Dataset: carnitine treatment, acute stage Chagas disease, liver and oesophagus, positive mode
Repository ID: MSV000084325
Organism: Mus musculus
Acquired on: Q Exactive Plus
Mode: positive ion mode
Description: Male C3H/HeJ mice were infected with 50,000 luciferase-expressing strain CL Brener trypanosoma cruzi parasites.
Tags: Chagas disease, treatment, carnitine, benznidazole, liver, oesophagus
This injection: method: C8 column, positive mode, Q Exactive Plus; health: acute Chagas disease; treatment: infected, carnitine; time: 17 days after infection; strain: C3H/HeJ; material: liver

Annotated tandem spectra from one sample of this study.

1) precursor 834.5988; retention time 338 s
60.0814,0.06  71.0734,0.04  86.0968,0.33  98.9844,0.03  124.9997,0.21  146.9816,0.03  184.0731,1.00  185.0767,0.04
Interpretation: Lipid PC 40:6 (C48H84NO8P, [M+H]+); chains and positions are not fixed.
Peak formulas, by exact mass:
- m/z 60.0814 C3H10N+
- m/z 86.0968 C5H12N+
- m/z 124.9997 C2H6O4P+
- m/z 184.0731 C5H15NO4P+

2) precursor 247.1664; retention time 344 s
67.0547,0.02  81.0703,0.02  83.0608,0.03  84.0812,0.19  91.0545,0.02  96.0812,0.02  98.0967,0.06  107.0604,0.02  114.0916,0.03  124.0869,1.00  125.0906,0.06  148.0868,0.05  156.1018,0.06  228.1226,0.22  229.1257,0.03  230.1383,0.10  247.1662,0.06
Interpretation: Composition C12H19N6+; not identified further.
Peak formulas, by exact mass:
- m/z 84.0812 C5H10N+
- m/z 98.0967 C6H12N+
- m/z 124.0869 C6H10N3+
- m/z 148.0868 C8H10N3+ (C4H9N3 lost)
- m/z 247.1662 C12H19N6+ (precursor)

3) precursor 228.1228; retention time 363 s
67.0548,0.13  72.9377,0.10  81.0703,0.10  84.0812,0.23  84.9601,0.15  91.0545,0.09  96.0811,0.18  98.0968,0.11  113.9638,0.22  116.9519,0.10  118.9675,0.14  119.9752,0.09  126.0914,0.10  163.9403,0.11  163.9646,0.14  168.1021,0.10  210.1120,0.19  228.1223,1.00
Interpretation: Composition C11H18NO4+; not identified further.
Peak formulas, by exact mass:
- m/z 67.0548 C5H7+
- m/z 81.0703 C6H9+
- m/z 84.0812 C5H10N+
- m/z 91.0545 C7H7+
- m/z 96.0811 C6H10N+
- m/z 98.0968 C6H12N+
- m/z 126.0914 C7H12NO+
- m/z 168.1021 C9H14NO2+ (C2H4O2 lost)
- m/z 210.1120 C11H16NO3+ (H2O lost)
- m/z 228.1223 C11H18NO4+ (precursor)

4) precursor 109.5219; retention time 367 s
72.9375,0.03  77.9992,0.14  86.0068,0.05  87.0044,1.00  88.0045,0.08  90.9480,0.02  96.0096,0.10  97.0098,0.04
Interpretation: Unassigned.

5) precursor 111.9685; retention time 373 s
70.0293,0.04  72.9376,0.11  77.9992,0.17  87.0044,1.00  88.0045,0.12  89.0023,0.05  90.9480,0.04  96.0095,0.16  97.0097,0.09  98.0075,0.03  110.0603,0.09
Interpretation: No annotation.

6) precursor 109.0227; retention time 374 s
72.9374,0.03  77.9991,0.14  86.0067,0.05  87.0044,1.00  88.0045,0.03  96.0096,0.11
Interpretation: No annotation.

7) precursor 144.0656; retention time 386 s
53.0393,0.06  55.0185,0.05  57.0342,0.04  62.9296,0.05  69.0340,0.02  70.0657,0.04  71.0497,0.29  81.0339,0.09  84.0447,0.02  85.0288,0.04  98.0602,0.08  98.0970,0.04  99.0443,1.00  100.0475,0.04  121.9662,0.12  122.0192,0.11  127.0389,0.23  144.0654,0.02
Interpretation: Composition C6H10NO3+; not identified further.
Peak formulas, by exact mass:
- m/z 53.0393 C4H5+ (C2H5NO3 lost)
- m/z 55.0185 C3H3O+ (C3H7NO2 lost)
- m/z 71.0497 C4H7O+ (C2H3NO2 lost)
- m/z 81.0339 C5H5O+ (CH5NO2 lost)
- m/z 85.0288 C4H5O2+ (C2H5NO lost)
- m/z 99.0443 C5H7O2+ (CH3NO lost)
- m/z 127.0389 C6H7O3+ (NH3 lost)
- m/z 144.0654 C6H10NO3+ (precursor)
Possible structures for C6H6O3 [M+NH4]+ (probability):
- 3-hydroxy-5-methylfuran-2-carbaldehyde, Cc1cc(O)c(C=O)o1: 0.08
- 2-methyl-5-methylenefuran-3,4-dione, C=C1OC(C)C(=O)C1=O: 0.07
- not listed: 0.85

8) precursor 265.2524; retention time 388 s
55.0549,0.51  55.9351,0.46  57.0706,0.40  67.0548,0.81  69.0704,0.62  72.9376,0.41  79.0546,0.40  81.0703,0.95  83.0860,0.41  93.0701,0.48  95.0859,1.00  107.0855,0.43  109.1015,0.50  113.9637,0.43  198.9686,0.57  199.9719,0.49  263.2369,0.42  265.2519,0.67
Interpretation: Composition C18H33O+; not identified further.
Peak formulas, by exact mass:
- m/z 55.0549 C4H7+
- m/z 57.0706 C4H9+
- m/z 67.0548 C5H7+
- m/z 69.0704 C5H9+
- m/z 79.0546 C6H7+
- m/z 81.0703 C6H9+
- m/z 83.0860 C6H11+
- m/z 93.0701 C7H9+
- m/z 95.0859 C7H11+
- m/z 107.0855 C8H11+
- m/z 109.1015 C8H13+
- m/z 265.2519 C18H33O+ (precursor)

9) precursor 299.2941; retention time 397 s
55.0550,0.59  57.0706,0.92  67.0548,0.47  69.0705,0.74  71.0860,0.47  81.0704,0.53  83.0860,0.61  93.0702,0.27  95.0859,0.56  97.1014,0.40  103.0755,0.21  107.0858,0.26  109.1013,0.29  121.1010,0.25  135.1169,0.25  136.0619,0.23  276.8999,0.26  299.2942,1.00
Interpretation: Likely formula C19H38O2 ([M+H]+, ion C19H39O2+).
Peak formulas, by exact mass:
- m/z 55.0550 C4H7+
- m/z 57.0706 C4H9+
- m/z 67.0548 C5H7+
- m/z 69.0705 C5H9+
- m/z 71.0860 C5H11+
- m/z 81.0704 C6H9+
- m/z 83.0860 C6H11+
- m/z 93.0702 C7H9+
- m/z 95.0859 C7H11+
- m/z 97.1014 C7H13+
- m/z 103.0755 C5H11O2+
- m/z 107.0858 C8H11+
- m/z 109.1013 C8H13+
- m/z 121.1010 C9H13+
- m/z 135.1169 C10H15+
- m/z 299.2942 C19H39O2+ (precursor)

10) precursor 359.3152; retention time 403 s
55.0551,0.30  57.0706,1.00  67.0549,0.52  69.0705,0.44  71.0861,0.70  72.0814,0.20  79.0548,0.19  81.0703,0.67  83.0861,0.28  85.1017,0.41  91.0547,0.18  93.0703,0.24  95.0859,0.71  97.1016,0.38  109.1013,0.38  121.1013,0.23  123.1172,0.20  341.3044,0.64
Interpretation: Lipid MG 18:0 (C21H42O4, [M+H]+); chains and positions are not fixed.
Peak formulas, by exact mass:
- m/z 55.0551 C4H7+
- m/z 57.0706 C4H9+
- m/z 67.0549 C5H7+
- m/z 69.0705 C5H9+
- m/z 71.0861 C5H11+
- m/z 79.0548 C6H7+
- m/z 81.0703 C6H9+
- m/z 83.0861 C6H11+
- m/z 85.1017 C6H13+
- m/z 91.0547 C7H7+
- m/z 93.0703 C7H9+
- m/z 95.0859 C7H11+
- m/z 97.1016 C7H13+
- m/z 109.1013 C8H13+
- m/z 121.1013 C9H13+
- m/z 123.1172 C9H15+
- m/z 341.3044 C21H41O3+ (H2O lost)

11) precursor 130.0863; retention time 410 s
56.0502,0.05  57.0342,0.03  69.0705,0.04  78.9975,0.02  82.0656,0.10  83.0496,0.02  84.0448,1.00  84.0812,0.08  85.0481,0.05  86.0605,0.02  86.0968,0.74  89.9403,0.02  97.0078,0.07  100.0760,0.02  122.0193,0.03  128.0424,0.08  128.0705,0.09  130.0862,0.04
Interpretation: Composition C6H12NO2+; not identified further.
Peak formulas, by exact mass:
- m/z 56.0502 C3H6N+ (C3H6O2 lost)
- m/z 69.0705 C5H9+ (CH3NO2 lost)
- m/z 82.0656 C5H8N+ (CH4O2 lost)
- m/z 84.0448 C4H6NO+ (C2H6O lost)
- m/z 84.0812 C5H10N+ (CH2O2 lost)
- m/z 86.0968 C5H12N+ (CO2 lost)
- m/z 130.0862 C6H12NO2+ (precursor)

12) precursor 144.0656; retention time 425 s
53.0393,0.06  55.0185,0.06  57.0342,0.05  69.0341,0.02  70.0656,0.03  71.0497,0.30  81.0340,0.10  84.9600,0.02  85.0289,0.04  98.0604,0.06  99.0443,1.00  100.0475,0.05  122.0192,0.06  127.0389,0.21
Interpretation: Composition C6H10NO3+; not identified further.
Peak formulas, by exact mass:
- m/z 53.0393 C4H5+ (C2H5NO3 lost)
- m/z 55.0185 C3H3O+ (C3H7NO2 lost)
- m/z 57.0342 C3H5O+ (C3H5NO2 lost)
- m/z 71.0497 C4H7O+ (C2H3NO2 lost)
- m/z 81.0340 C5H5O+ (CH5NO2 lost)
- m/z 99.0443 C5H7O2+ (CH3NO lost)
- m/z 127.0389 C6H7O3+ (NH3 lost)
Possible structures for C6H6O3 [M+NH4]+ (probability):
- 3-hydroxy-5-methylfuran-2-carbaldehyde, Cc1cc(O)c(C=O)o1: 0.08
- 2-methyl-5-methylenefuran-3,4-dione, C=C1OC(C)C(=O)C1=O: 0.07
- not listed: 0.85

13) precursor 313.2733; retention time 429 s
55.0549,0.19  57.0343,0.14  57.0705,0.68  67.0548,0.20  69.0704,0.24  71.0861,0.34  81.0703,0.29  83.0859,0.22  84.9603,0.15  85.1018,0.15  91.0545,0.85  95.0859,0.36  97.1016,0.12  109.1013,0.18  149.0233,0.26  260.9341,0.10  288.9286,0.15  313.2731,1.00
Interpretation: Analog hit: MG 22:0 | [M+H-H2O]+ | delta -84.0939 | -C6H12. That gives C19H37O3+. The formula is firmer than the structure.
Peak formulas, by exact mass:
- m/z 55.0549 C4H7+
- m/z 57.0343 C3H5O+
- m/z 57.0705 C4H9+
- m/z 67.0548 C5H7+
- m/z 69.0704 C5H9+
- m/z 71.0861 C5H11+
- m/z 81.0703 C6H9+
- m/z 83.0859 C6H11+
- m/z 85.1018 C6H13+
- m/z 91.0545 C7H7+
- m/z 95.0859 C7H11+
- m/z 97.1016 C7H13+
- m/z 109.1013 C8H13+
- m/z 313.2731 C19H37O3+ (precursor)

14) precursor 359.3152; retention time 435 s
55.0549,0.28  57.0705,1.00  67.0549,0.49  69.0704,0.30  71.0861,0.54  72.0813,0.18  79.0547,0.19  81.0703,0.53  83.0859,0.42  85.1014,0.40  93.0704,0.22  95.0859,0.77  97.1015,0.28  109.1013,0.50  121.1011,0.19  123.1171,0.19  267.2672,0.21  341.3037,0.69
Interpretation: Likely formula C21H42O4 ([M+H]+, ion C21H43O4+).
Peak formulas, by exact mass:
- m/z 55.0549 C4H7+
- m/z 57.0705 C4H9+
- m/z 67.0549 C5H7+
- m/z 69.0704 C5H9+
- m/z 71.0861 C5H11+
- m/z 79.0547 C6H7+
- m/z 81.0703 C6H9+
- m/z 83.0859 C6H11+
- m/z 85.1014 C6H13+
- m/z 93.0704 C7H9+
- m/z 95.0859 C7H11+
- m/z 97.1015 C7H13+
- m/z 109.1013 C8H13+
- m/z 121.1011 C9H13+
- m/z 123.1171 C9H15+

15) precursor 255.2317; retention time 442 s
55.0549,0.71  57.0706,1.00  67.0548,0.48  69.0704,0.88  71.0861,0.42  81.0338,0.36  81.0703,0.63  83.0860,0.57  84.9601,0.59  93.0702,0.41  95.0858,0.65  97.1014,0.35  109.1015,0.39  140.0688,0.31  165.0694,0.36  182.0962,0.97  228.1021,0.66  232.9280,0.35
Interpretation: Composition C16H31O2+; not identified further. Class: Fatty Acyls.
Peak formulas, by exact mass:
- m/z 55.0549 C4H7+
- m/z 57.0706 C4H9+
- m/z 67.0548 C5H7+
- m/z 69.0704 C5H9+
- m/z 71.0861 C5H11+
- m/z 81.0338 C5H5O+
- m/z 81.0703 C6H9+
- m/z 83.0860 C6H11+
- m/z 93.0702 C7H9+
- m/z 95.0858 C7H11+
- m/z 97.1014 C7H13+
- m/z 109.1015 C8H13+

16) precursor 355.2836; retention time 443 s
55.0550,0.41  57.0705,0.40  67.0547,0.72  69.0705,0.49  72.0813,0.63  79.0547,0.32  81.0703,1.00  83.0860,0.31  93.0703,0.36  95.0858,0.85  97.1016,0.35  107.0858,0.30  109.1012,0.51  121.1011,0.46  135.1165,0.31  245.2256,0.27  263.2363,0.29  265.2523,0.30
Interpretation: Likely formula C21H38O4 ([M+H]+, ion C21H39O4+).
Peak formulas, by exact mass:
- m/z 55.0550 C4H7+
- m/z 57.0705 C4H9+
- m/z 67.0547 C5H7+
- m/z 69.0705 C5H9+
- m/z 79.0547 C6H7+
- m/z 81.0703 C6H9+
- m/z 83.0860 C6H11+
- m/z 93.0703 C7H9+
- m/z 95.0858 C7H11+
- m/z 97.1016 C7H13+
- m/z 107.0858 C8H11+
- m/z 109.1012 C8H13+
- m/z 121.1011 C9H13+
- m/z 135.1165 C10H15+
- m/z 245.2256 C18H29+
- m/z 263.2363 C18H31O+ (C3H8O3 lost)
- m/z 265.2523 C18H33O+ (C3H6O3 lost)
